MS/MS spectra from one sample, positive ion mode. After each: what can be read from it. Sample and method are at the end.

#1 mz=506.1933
315.134 (100) "C14H21NO7+•"
269.128 (61) "C13H19NO5+•"
136.076 (28) "C8H10NO+"
119.073 (25) "C8H9N+•"
298.107 (24) "C14H18O7+•"
254.117 (24) "C13H18O5+•"
252.102 (10)
433.176 (8)
146.060 (5) "C9H8NO+"
461.171 (5) "C26H25N2O6+ (loss of CH3NO)"
478.198 (5) "C26H28N3O6+ (loss of CO)"
176.071 (5) "C10H10NO2+"
432.192 (4)
280.097 (4)
Which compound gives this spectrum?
C27H28N3O7+; most likely C27H27N3O7 as [M+H]+. No structure assigned. Class: Carboxylic acids and derivatives. (p = 0.98). It comes off at 9.8 min.
Chance of each structure for C27H27N3O7 [M+H]+: NC1Cc2ccc(O)c(c2)Oc2ccc(cc2)CC(C(=O)O)NC(=O)C(Cc2ccc(O)cc2)NC1=O (in silico) 14%; NC1Cc2ccc(cc2)Oc2cc(ccc2O)CC(C(=O)O)N=C(O)C(Cc2ccc(O)cc2)N=C1O (in silico) 3%; none of these 83%

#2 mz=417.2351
86.097 (100) "C5H12N+"
143.118 (57) "C7H15N2O+"
129.103 (30) "C6H13N2O+"
72.082 (26) "C4H10N+"
229.119 (22) "C10H17N2O4+ (loss of C8H16N2O3)"
183.113 (22) "C9H15N2O2+"
197.129 (18) "C10H17N2O2+"
215.140 (18) "C10H19N2O3+"
171.113 (18) "C8H15N2O2+"
187.145 (15) "C9H19N2O2+"
70.066 (15) "C4H8N+"
102.056 (14) "C4H8NO2+"
84.082 (11) "C5H10N+"
118.087 (10) "C5H12NO2+"
What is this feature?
C18H33N4O7+; most likely C18H32N4O7 as [M+H]+. No structure assigned. Class: Polypeptides. (p = 0.95). It comes off at 9.8 min.

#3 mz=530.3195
211.144 (100) "C11H19N2O2+"
183.149 (73) "C10H19N2O+"
70.066 (53) "C4H8N+"
86.097 (16) "C5H12N+"
201.124 (16) "C9H17N2O3+"
72.081 (14) "C4H10N+"
310.213 (10) "C16H28N3O3+"
221.113 (8)
173.129 (8) "C8H17N2O2+"
84.081 (5) "C5H10N+"
129.103 (5) "C6H13N2O+"
203.103 (5) "C8H15N2O4+"
200.140 (4) "C9H18N3O2+"
156.077 (4) "C6H10N3O2+"
What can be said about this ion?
C24H44N5O8+; most likely C24H43N5O8 as [M+H]+. No structure assigned. (p = 0.99). It comes off at 9.6 min.

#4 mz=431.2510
86.097 (100) "C5H12N+"
143.118 (44) "C7H15N2O+"
243.135 (42) "C11H19N2O4+ (loss of C8H16N2O3)"
171.113 (37) "C8H15N2O2+"
72.082 (35) "C4H10N+"
70.066 (32) "C4H8N+"
197.129 (28) "C10H17N2O2+"
200.140 (20) "C9H18N3O2+"
116.071 (16) "C5H10NO2+"
84.082 (15) "C5H10N+"
102.056 (14) "C4H8NO2+"
129.103 (13) "C6H13N2O+"
215.140 (13) "C10H19N2O3+"
132.102 (13) "C6H14NO2+"
What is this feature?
C19H35N4O7+; most likely C19H34N4O7 as [M+H]+. No structure assigned. Class: Polypeptides. (p = 0.96). It comes off at 9.8 min.

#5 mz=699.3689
283.177 (100)
311.172 (94)
70.066 (86) "C4H8N+"
340.199 (83)
212.104 (71) "C9H14N3O3+"
368.194 (64)
439.268 (48)
229.130 (41) "C9H17N4O3+"
155.082 (34) "C7H11N2O2+"
72.082 (26) "C4H10N+"
467.264 (26)
269.125 (25)
422.242 (25)
215.140 (23) "C10H19N2O3+"
Best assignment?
C30H51N8O11+; most likely C30H50N8O11 as [M+H]+. No structure assigned. (p = 0.94). It comes off at 9.6 min.

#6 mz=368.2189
368.219 (100) "C18H30N3O5+ (precursor)"
86.097 (22) "C5H12N+"
322.214 (20) "C17H28N3O3+ (loss of CH2O2)"
84.082 (17) "C5H10N+"
70.066 (15) "C4H8N+"
110.072 (13) "C5H8N3+"
120.081 (12) "C8H10N+"
72.082 (12) "C4H10N+"
116.071 (10) "C5H10NO2+"
129.103 (9) "C6H13N2O+"
156.077 (8) "C6H10N3O2+"
239.140 (5) "C12H19N2O3+ (loss of C6H11NO2)"
323.196 (5)
130.087 (4) "C6H12NO2+"
Which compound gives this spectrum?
Best ion formula, uncertain: C18H30N3O5+. (p = 0.51). It comes off at 9.6 min.

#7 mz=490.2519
129.103 (100) "C6H13N2O+"
157.097 (49) "C7H13N2O2+"
203.067 (36) "C7H11N2O5+"
86.097 (35) "C5H12N+"
175.072 (32) "C6H11N2O4+"
72.082 (28) "C4H10N+"
132.102 (22) "C6H14NO2+"
219.134 (18) "C9H19N2O4+"
272.125 (10) "C11H18N3O5+"
316.151 (9) "C13H22N3O6+ (loss of C7H14N2O3)"
173.129 (9) "C8H17N2O2+"
270.145 (8) "C12H20N3O4+"
70.066 (8) "C4H8N+"
201.124 (7) "C9H17N2O3+"
What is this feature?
C20H36N5O9+; most likely C20H35N5O9 as [M+H]+. No structure assigned. (p = 1.00). It comes off at 9.7 min.

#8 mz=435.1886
116.071 (100) "C5H10NO2+"
177.103 (88) "C10H13N2O+"
231.098 (53)
205.098 (48) "C11H13N2O2+"
120.081 (30) "C8H10N+"
70.066 (29) "C4H8N+"
213.088 (18) "C9H13N2O4+"
196.061 (16) "C9H10NO4+"
86.097 (12) "C5H12N+"
72.082 (11) "C4H10N+"
263.103 (8) "C13H15N2O4+ (loss of C7H12N2O3)"
171.077 (8) "C7H11N2O3+"
320.125 (8) "C15H18N3O5+ (loss of C5H9NO2)"
129.103 (7) "C6H13N2O+"
Best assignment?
C20H27N4O7+; most likely C20H26N4O7 as [M+H]+. No structure assigned. Class: Carboxylic acids and derivatives. (p = 0.98). It comes off at 9.6 min.
Chance of each structure for C20H26N4O7 [M+H]+: NCC(=O)NC(Cc1ccccc1)C(=O)NC(CC(=O)O)C(=O)N1CCCC1C(=O)O (in silico) 22%; none of these 78%

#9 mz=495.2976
495.298 (100) "C28H39N4O4+ (precursor)"
466.272 (54) "C27H36N3O4+ (loss of CH3N)"
86.097 (28) "C5H12N+"
72.082 (21) "C4H10N+"
84.082 (18) "C5H10N+"
452.256 (18) "C26H34N3O4+ (loss of C2H5N)"
70.066 (17) "C4H8N+"
478.272 (16) "C28H36N3O4+ (loss of NH3)"
120.081 (15) "C8H10N+"
100.076 (14) "C5H10NO+"
112.113 (12) "C7H14N+"
136.076 (12) "C8H10NO+"
421.214 (10) "C25H29N2O4+ (loss of C3H10N2)"
155.118 (10) "C8H15N2O+"
Best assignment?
C28H39N4O4+; most likely C28H38N4O4 as [M+H]+. No structure assigned. (p = 0.93). It comes off at 9.7 min.
Chance of each structure for C28H38N4O4 [M+H]+: O=C1CC2NCCCNCCCCN(CCCN1)C(=O)CCc1ccc(O)c(c1)Oc1ccc2cc1 (in silico) 11%; O=C1CC(c2ccc(O)cc2)NCCCNCCCCN(C(=O)C=Cc2ccc(O)cc2)CCCN1 4%; O=C1CC2NCCCNCCCCN(CCCN1)C(=O)C(Cc1ccc(O)cc1)c1cc2ccc1O (in silico) 3%; none of these 82%

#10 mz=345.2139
143.118 (100) "C7H15N2O+"
129.103 (94) "C6H13N2O+"
86.097 (66) "C5H12N+"
175.108 (41) "C7H15N2O3+ (loss of C8H14N2O2)"
116.071 (33) "C5H10NO2+"
345.212 (32) "C15H29N4O5+ (precursor)"
84.082 (29) "C5H10N+"
171.113 (27) "C8H15N2O2+ (loss of C7H14N2O3)"
189.124 (26) "C8H17N2O3+ (loss of C7H12N2O2)"
72.082 (25) "C4H10N+"
201.124 (21) "C9H17N2O3+ (loss of C6H12N2O2)"
157.098 (21) "C7H13N2O2+ (loss of C8H16N2O3)"
70.066 (19) "C4H8N+"
327.203 (14)
Identity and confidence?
C15H29N4O5+; most likely C15H28N4O5 as [M+H]+. No structure assigned. Class: Polypeptides. (p = 0.90). It comes off at 9.7 min.
Chance of each structure for C15H28N4O5 [M+H]+: CCC(C)C(NC(=O)CN)C(=O)NC(C(=O)NCC(=O)O)C(C)C (in silico) 7%; CCC(C)C(N)C(=O)NCC(=O)NC(C(=O)NCC(=O)O)C(C)C (in silico) 6%; none of these 87%

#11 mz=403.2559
86.097 (100) "C5H12N+"
272.161 (55) "C12H22N3O4+ (loss of C6H13NO2)"
215.140 (34) "C10H19N2O3+ (loss of C8H16N2O3)"
74.061 (24) "C3H8NO+"
233.150 (23) "C10H21N2O4+ (loss of C8H14N2O2)"
171.113 (22) "C8H15N2O2+"
132.102 (21) "C6H14NO2+"
72.082 (20) "C4H10N+"
159.077 (20) "C6H11N2O3+"
129.103 (19) "C6H13N2O+"
187.145 (15) "C9H19N2O2+"
116.071 (15) "C5H10NO2+"
70.066 (14) "C4H8N+"
84.082 (12) "C5H10N+"
Best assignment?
C18H35N4O6+; most likely C18H34N4O6 as [M+H]+. No structure assigned. Class: Polypeptides. (p = 0.96). It comes off at 9.7 min.

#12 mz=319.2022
319.202 (100) "C18H27N2O3+ (precursor)"
116.071 (55) "C5H10NO2+"
120.081 (29) "C8H10N+ (loss of C10H17NO3)"
177.103 (24) "C10H13N2O+ (loss of C8H14O2)"
84.082 (23) "C5H10N+"
86.097 (20) "C5H12N+"
70.066 (17) "C4H8N+"
129.103 (12) "C6H13N2O+ (loss of C12H14O2)"
148.112 (12) "C10H14N+ (loss of C8H13NO3)"
277.131 (8)
130.087 (7) "C6H12NO2+ (loss of C12H15NO)"
72.082 (7) "C4H10N+"
277.192 (6) "C16H25N2O2+ (loss of C2H2O)"
110.072 (5)
Best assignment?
Ion C18H27N2O3+; neutral C18H26N2O3, RDBE 7; structure open. It comes off at 9.7 min.

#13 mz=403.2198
86.097 (100) "C5H12N+"
143.118 (53) "C7H15N2O+"
171.113 (31) "C8H15N2O2+"
187.145 (26) "C9H19N2O2+"
129.103 (25) "C6H13N2O+"
201.124 (23) "C9H17N2O3+"
173.129 (22) "C8H17N2O2+"
233.114 (22) "C9H17N2O5+ (loss of C8H14N2O2)"
219.135 (20) "C9H19N2O4+ (loss of C8H12N2O3)"
72.082 (19) "C4H10N+"
215.139 (18) "C10H19N2O3+ (loss of C7H12N2O4)"
187.109 (17) "C8H15N2O3+"
157.134 (16) "C8H17N2O+"
74.061 (15) "C3H8NO+"
Best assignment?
C17H31N4O7+; most likely C17H30N4O7 as [M+H]+. No structure assigned. Class: Polypeptides. (p = 0.95). It comes off at 9.8 min.

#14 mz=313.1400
84.082 (100) "C5H10N+"
86.097 (83) "C5H12N+"
267.135 (64) "C13H19N2O4+ (loss of CH2O2)"
134.097 (51) "C9H12N+ (loss of C5H9NO6)"
70.066 (39) "C4H8N+"
129.103 (34) "C6H13N2O+ (loss of C8H8O5)"
197.129 (31) "C10H17N2O2+ (loss of C4H4O4)"
249.123 (26)
110.072 (22)
120.081 (21) "C8H10N+ (loss of C6H11NO6)"
116.071 (17) "C5H10NO2+ (loss of C9H11NO4)"
72.082 (17) "C4H10N+"
88.040 (17) "C3H6NO2+"
313.140 (16) "C14H21N2O6+ (precursor)"
Identity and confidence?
Best ion formula, uncertain: C14H21N2O6+. (p = 0.58). It comes off at 9.8 min.
Chance of each structure for C14H17NO6 [M+NH4]+: 2-[[(1R)-1-carboxy-2-phenylethyl]amino]pentanedioic acid, O=C(O)CCC(NC(Cc1ccccc1)C(=O)O)C(=O)O 12%; none of these 88%

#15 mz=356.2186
213.160 (100) "C11H21N2O2+ (loss of C6H9NO3)"
86.097 (74) "C5H12N+"
116.071 (45) "C5H10NO2+"
356.219 (30) "C17H30N3O5+ (precursor)"
100.076 (29) "C5H10NO+"
70.066 (15) "C4H8N+"
84.082 (8) "C5H10N+"
72.082 (7) "C4H10N+"
310.213 (7) "C16H28N3O3+ (loss of CH2O2)"
110.072 (6) "C5H8N3+"
241.155 (6) "C12H21N2O3+ (loss of C5H9NO2)"
129.103 (6) "C6H13N2O+"
120.081 (5) "C8H10N+"
156.077 (3)
Best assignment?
C17H30N3O5+; most likely C17H29N3O5 as [M+H]+. No structure assigned. Class: Carboxylic acids and derivatives. (p = 0.99). It comes off at 9.8 min.

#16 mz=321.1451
188.071 (100) "C11H10NO2+ (loss of C5H11NO3)"
117.055 (30) "C5H9O3+"
205.098 (25) "C11H13N2O2+ (loss of C5H8O3)"
99.045 (14) "C5H7O2+"
116.071 (6) "C5H10NO2+"
146.060 (5) "C9H8NO+ (loss of C7H13NO4)"
231.113 (4) "C13H15N2O2+ (loss of C3H6O3)"
Identity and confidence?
C16H21N2O5+; most likely C16H20N2O5 as [M+H]+. No structure assigned. (p = 0.93). It comes off at 9.7 min.
Chance of each structure for C16H20N2O5 [M+H]+: NC(Cc1cn(C2CC(O)C(CO)O2)c2ccccc12)C(=O)O (in silico) 19%; none of these 81%

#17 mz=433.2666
86.097 (100) "C5H12N+"
187.145 (97) "C9H19N2O2+"
70.066 (67) "C4H8N+"
173.129 (66) "C8H17N2O2+"
127.040 (56) "C6H7O3+"
215.140 (51) "C10H19N2O3+"
201.124 (51) "C9H17N2O3+"
219.134 (50) "C9H19N2O4+"
72.082 (50) "C4H10N+"
74.061 (47) "C3H8NO+"
233.150 (38) "C10H21N2O4+"
84.082 (36) "C5H10N+"
120.081 (33) "C8H10N+"
116.071 (32) "C5H10NO2+"
What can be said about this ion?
C19H37N4O7+; most likely C19H36N4O7 as [M+H]+. No structure assigned. (p = 0.94). It comes off at 9.8 min.

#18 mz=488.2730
86.097 (100) "C5H12N+"
72.082 (43) "C4H10N+"
143.118 (32) "C7H15N2O+"
70.066 (25) "C4H8N+"
201.124 (19) "C9H17N2O3+"
129.103 (18) "C6H13N2O+"
84.082 (18) "C5H10N+"
171.113 (18) "C8H15N2O2+"
258.109 (16) "C10H16N3O5+"
201.088 (14) "C8H13N2O4+"
116.071 (11) "C5H10NO2+"
102.056 (10) "C4H8NO2+"
84.045 (10) "C4H6NO+"
173.129 (9) "C8H17N2O2+"
What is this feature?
C21H38N5O8+; most likely C21H37N5O8 as [M+H]+. No structure assigned. (p = 0.92). It comes off at 9.6 min.

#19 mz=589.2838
86.097 (100) "C5H12N+"
173.056 (40) "C6H9N2O4+"
201.124 (39) "C9H17N2O3+"
244.093 (36) "C9H14N3O5+"
359.121 (29) "C13H19N4O8+"
213.124 (27) "C10H17N2O3+"
187.072 (24) "C7H11N2O4+"
200.140 (20) "C9H18N3O2+"
70.066 (17) "C4H8N+"
72.082 (17) "C4H10N+"
127.051 (16) "C5H7N2O2+"
241.119 (14) "C11H17N2O4+"
228.135 (14) "C10H18N3O3+"
310.177 (14) "C15H24N3O4+"
Best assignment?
C24H41N6O11+; most likely C24H40N6O11 as [M+H]+. No structure assigned. Class: Carboxylic acids and derivatives. (p = 0.96). It comes off at 9.8 min.

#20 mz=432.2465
86.097 (100) "C5H12N+"
173.129 (97) "C8H17N2O2+"
215.103 (56) "C9H15N2O4+"
87.056 (45) "C3H7N2O+"
201.124 (44) "C9H17N2O3+"
258.161 (44) "C15H20N3O+ (loss of C3H14N2O6)"
232.130 (41) "C9H18N3O4+"
72.082 (39) "C4H10N+"
70.066 (37) "C4H8N+"
198.077 (30) "C9H12NO4+"
129.103 (30) "C6H13N2O+"
116.071 (24) "C5H10NO2+"
241.134 (24) "C15H17N2O+ (loss of C3H17N3O6)"
84.082 (22) "C5H10N+"
Annotation?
C18H34N5O7+; most likely C18H33N5O7 as [M+H]+. No structure assigned. (p = 0.94). It comes off at 9.6 min.
Chance of each structure for C18H33N5O7 [M+H]+: CC(C)CC(NC(=O)C(N)CO)C(=O)NC(CC(N)=O)C(=O)NC(C(=O)O)C(C)C (in silico) 9%; CCC(C)C(NC(=O)C(N)CO)C(=O)NC(CC(N)=O)C(=O)NC(C(=O)O)C(C)C (in silico) 3%; none of these 88%

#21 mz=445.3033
86.097 (100) "C5H12N+"
72.082 (61) "C4H10N+"
227.176 (60) "C12H23N2O2+"
199.181 (55) "C11H23N2O+"
219.135 (22) "C9H19N2O4+"
70.066 (19) "C4H8N+"
201.124 (14) "C9H17N2O3+"
215.140 (10) "C10H19N2O3+"
233.150 (9) "C10H21N2O4+"
213.160 (9) "C11H21N2O2+"
129.103 (9) "C6H13N2O+"
185.165 (9) "C10H21N2O+"
120.081 (9) "C8H10N+"
84.082 (8) "C5H10N+"
Annotation?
C21H41N4O6+; most likely C21H40N4O6 as [M+H]+. No structure assigned. (p = 0.96). It comes off at 9.8 min.

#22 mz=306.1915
306.192 (100) "C14H28NO6+ (precursor)"
246.171 (97) "C12H24NO4+ (loss of C2H4O2)"
228.160 (47) "C12H22NO3+ (loss of C2H6O3)"
252.160 (29) "C14H22NO3+ (loss of 3 H2O)"
270.171 (21) "C14H24NO4+ (loss of 2 H2O)"
288.182 (20) "C14H26NO5+ (loss of H2O)"
132.066 (16) "C5H10NO3+ (loss of C9H18O3)"
210.150 (15) "C12H20NO2+ (loss of C2H8O4)"
86.097 (13) "C5H12N+"
84.082 (11) "C5H10N+"
62.061 (9) "C2H8NO+"
70.066 (8) "C4H8N+"
244.191 (6) "C13H26NO3+ (loss of CH2O3)"
226.181 (6) "C13H24NO2+ (loss of CH4O4)"
Which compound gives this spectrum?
C14H28NO6+; most likely C14H27NO6 as [M+H]+. No structure assigned. (p = 0.97). It comes off at 9.8 min.

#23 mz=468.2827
169.134 (100) "C9H17N2O+"
70.066 (57) "C4H8N+"
254.150 (48) "C12H20N3O3+"
180.077 (40) "C8H10N3O2+"
325.224 (38) "C16H29N4O3+ (loss of C6H9NO3)"
197.129 (21) "C10H17N2O2+"
72.082 (21) "C4H10N+"
86.097 (17) "C5H12N+"
226.156 (16) "C11H20N3O2+"
116.071 (15) "C5H10NO2+"
155.082 (9) "C7H11N2O2+"
84.082 (9) "C5H10N+"
129.103 (9) "C6H13N2O+"
353.219 (8) "C17H29N4O4+ (loss of C5H9NO2)"
What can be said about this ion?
C22H38N5O6+; most likely C22H37N5O6 as [M+H]+. No structure assigned. Class: Polypeptides. (p = 0.99). It comes off at 9.7 min.

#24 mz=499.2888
86.097 (100) "C5H12N+"
72.082 (81) "C4H10N+"
70.066 (61) "C4H8N+"
257.162 (59) "C11H21N4O3+"
271.141 (50) "C11H19N4O4+"
116.071 (45) "C5H10NO2+"
356.230 (40) "C16H30N5O4+ (loss of C6H9NO3)"
285.157 (34) "C12H21N4O4+"
129.103 (26) "C6H13N2O+"
84.082 (25) "C5H10N+"
243.146 (24) "C10H19N4O3+"
110.072 (18) "C5H8N3+"
143.118 (17) "C7H15N2O+"
225.160 (16) "C10H19N5O+•"
What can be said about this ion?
C22H39N6O7+; most likely C22H38N6O7 as [M+H]+. No structure assigned. (p = 0.99). It comes off at 9.7 min.

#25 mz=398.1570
205.098 (100) "C11H13N2O2+ (loss of C6H11NO6)"
178.087 (38) "C10H12NO2+"
380.146 (27) "C17H22N3O7+ (loss of H2O)"
84.082 (21) "C5H10N+"
86.097 (16) "C5H12N+"
134.097 (12) "C9H12N+"
70.066 (11) "C4H8N+"
223.108 (10) "C11H15N2O3+ (loss of C6H9NO5)"
72.082 (8) "C4H10N+"
120.081 (7) "C8H10N+"
129.103 (7) "C6H13N2O+"
161.108 (6) "C10H13N2+"
116.071 (6) "C5H10NO2+"
148.061 (5) "C5H10NO4+"
Annotation?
Best ion formula, uncertain: C17H24N3O8+. (p = 0.63). It comes off at 9.6 min.

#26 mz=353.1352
271.108 (100) "C15H15N2O3+ (loss of CH6O4)"
299.104 (25) "C16H15N2O4+ (loss of 3 H2O)"
317.114 (19) "C16H17N2O5+ (loss of 2 H2O)"
290.103 (15) "C15H16NO5+ (loss of CH5NO2)"
306.098 (14) "C15H16NO6+ (loss of CH5NO)"
86.097 (14) "C5H12N+"
72.082 (12) "C4H10N+"
84.082 (12) "C5H10N+"
243.114 (9) "C14H15N2O2+ (loss of C2H6O5)"
129.103 (7) "C6H13N2O+"
70.066 (7) "C4H8N+"
257.093 (7) "C14H13N2O3+ (loss of C2H8O4)"
335.126 (6) "C16H19N2O6+ (loss of H2O)"
120.081 (6) "C8H10N+"
Best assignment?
Ion formula C16H21N2O7+; adduct and structure open. (p = 0.93). It comes off at 9.7 min.

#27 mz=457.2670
86.097 (100) "C5H12N+"
231.098 (55) "C9H15N2O5+"
199.181 (50) "C11H23N2O+"
116.071 (38) "C5H10NO2+"
70.066 (25) "C4H8N+"
213.087 (16) "C9H13N2O4+"
215.140 (16) "C10H19N2O3+"
72.082 (14) "C4H10N+"
227.176 (13) "C12H23N2O2+"
196.061 (11) "C9H10NO4+"
129.103 (8) "C6H13N2O+"
342.203 (8) "C16H28N3O5+ (loss of C5H9NO2)"
84.082 (7) "C5H10N+"
136.076 (7) "C8H10NO+"
Which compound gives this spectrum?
C21H37N4O7+; most likely C21H36N4O7 as [M+H]+. No structure assigned. (p = 0.98). It comes off at 9.6 min.

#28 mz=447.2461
187.145 (100) "C9H19N2O2+"
86.097 (63) "C5H12N+"
215.140 (24) "C10H19N2O3+"
72.082 (18) "C4H10N+"
70.066 (12) "C4H8N+"
101.072 (12) "C4H9N2O+"
74.061 (11) "C3H8NO+"
187.109 (10) "C8H15N2O3+"
173.129 (9) "C8H17N2O2+"
201.124 (7) "C9H17N2O3+"
217.082 (7) "C8H13N2O5+"
233.114 (7) "C9H17N2O5+"
84.082 (6) "C5H10N+"
229.119 (6) "C10H17N2O4+"
Identity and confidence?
C19H35N4O8+; most likely C19H34N4O8 as [M+H]+. No structure assigned. (p = 1.00). It comes off at 9.8 min.

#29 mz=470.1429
295.094 (100) "C13H15N2O6+ (loss of C7H5N5O)"
313.105 (17)
176.057 (12)
120.045 (5) "C7H6NO+"
341.100 (5) "C15H13N6O4+ (loss of C5H7NO3)"
Which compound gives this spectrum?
C20H20N7O7+; most likely C20H19N7O7 as [M+H]+. No structure assigned. Class: Carboxylic acids and derivatives. (p = 0.98). It comes off at 9.8 min.
Chance of each structure for C20H19N7O7 [M+H]+: N=c1nc(O)c2nc(CN(C=O)c3ccc(C(=O)NC(CCC(=O)O)C(=O)O)cc3)cnc2[nH]1 45%; none of these 55%

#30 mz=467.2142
143.118 (100) "C7H15N2O+"
171.113 (60) "C8H15N2O2+"
86.097 (47) "C5H12N+"
136.076 (39) "C8H10NO+"
182.082 (39) "C9H12NO3+"
297.109 (31) "C13H17N2O6+ (loss of C8H14N2O2)"
251.103 (29) "C12H15N2O4+"
262.072 (16) "C13H12NO5+"
155.118 (13) "C8H15N2O+"
201.124 (12) "C9H17N2O3+"
279.099 (12) "C13H15N2O5+ (loss of C8H16N2O3)"
286.141 (12) "C12H20N3O5+ (loss of C9H11NO3)"
120.081 (12) "C8H10N+"
70.066 (11) "C4H8N+"
Best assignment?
C21H31N4O8+; most likely C21H30N4O8 as [M+H]+. No structure assigned. Class: Polypeptides. (p = 0.95). It comes off at 9.8 min.
Chance of each structure for C21H30N4O8 [M+H]+: CCC(C)C(N)C(=O)NCC(=O)NC(CC(=O)O)C(=O)NC(Cc1ccc(O)cc1)C(=O)O (in silico) 17%; none of these 83%

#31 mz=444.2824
86.097 (100) "C5H12N+"
72.082 (45) "C4H10N+"
185.165 (40) "C10H21N2O+"
215.103 (33) "C9H15N2O4+"
70.066 (30) "C4H8N+"
232.130 (27) "C9H18N3O4+"
116.071 (20) "C5H10NO2+"
213.160 (18) "C11H21N2O2+"
114.067 (17) "C4H8N3O+"
129.103 (16) "C6H13N2O+"
84.082 (15) "C5H10N+"
217.119 (14) "C9H17N2O4+"
214.119 (14) "C9H16N3O3+"
198.077 (12) "C9H12NO4+"
What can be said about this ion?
C20H38N5O6+; most likely C20H37N5O6 as [M+H]+. No structure assigned. Class: Polypeptides. (p = 0.99). It comes off at 9.6 min.

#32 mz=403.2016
86.097 (100) "C5H12N+"
104.053 (45) "C4H10NS+"
116.071 (35) "C5H10NO2+"
143.118 (23) "C7H15N2O+"
129.103 (23) "C6H13N2O+"
72.082 (20) "C4H10N+"
70.066 (18) "C4H8N+"
171.113 (13) "C8H15N2O2+"
84.082 (13) "C5H10N+"
200.140 (12) "C9H18N3O2+"
157.098 (9) "C7H13N2O2+"
120.081 (8) "C8H10N+"
295.109 (8) "C9H19N4O5S+ (loss of C8H12)"
247.112 (8) "C10H19N2O3S+ (loss of C7H12N2O2)"
Which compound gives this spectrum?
C17H31N4O5S+; most likely C17H30N4O5S as [M+H]+. No structure assigned. (p = 0.98). It comes off at 9.7 min.

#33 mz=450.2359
101.072 (100) "C4H9N2O+"
72.082 (55) "C4H10N+"
186.088 (46) "C7H12N3O3+"
277.119 (37)
276.135 (34) "C14H18N3O3+ (loss of C7H14N2O3)"
157.098 (25) "C7H13N2O2+"
84.045 (23) "C4H6NO+"
86.097 (18) "C5H12N+"
174.124 (16) "C7H16N3O2+"
169.061 (14) "C7H9N2O3+"
285.157 (13) "C12H21N4O4+ (loss of C9H11NO2)"
334.141 (13) "C16H20N3O5+ (loss of C5H12N2O)"
129.103 (13) "C6H13N2O+"
231.114 (13) "C13H15N2O2+"
What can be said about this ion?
C21H32N5O6+; most likely C21H31N5O6 as [M+H]+. No structure assigned. Class: Polypeptides. (p = 0.99). It comes off at 9.6 min.
Chance of each structure for C21H31N5O6 [M+H]+: CC(C)C(N)C(=O)NCC(=O)NC(CCC(N)=O)C(=O)NC(Cc1ccccc1)C(=O)O (in silico) 22%; none of these 78%

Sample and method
Sample origin: Mus musculus
Mass spectrometer: Q-Exactive
Study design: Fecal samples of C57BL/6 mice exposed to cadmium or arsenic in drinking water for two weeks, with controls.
Medium: drinking water
Strain: C57BL/6
Time: 2 weeks exposure
Method: nanoLC Q-Exactive positive DDA
Material: feces
Study: Fecal samples of mice exposed to heavy metals
Keywords: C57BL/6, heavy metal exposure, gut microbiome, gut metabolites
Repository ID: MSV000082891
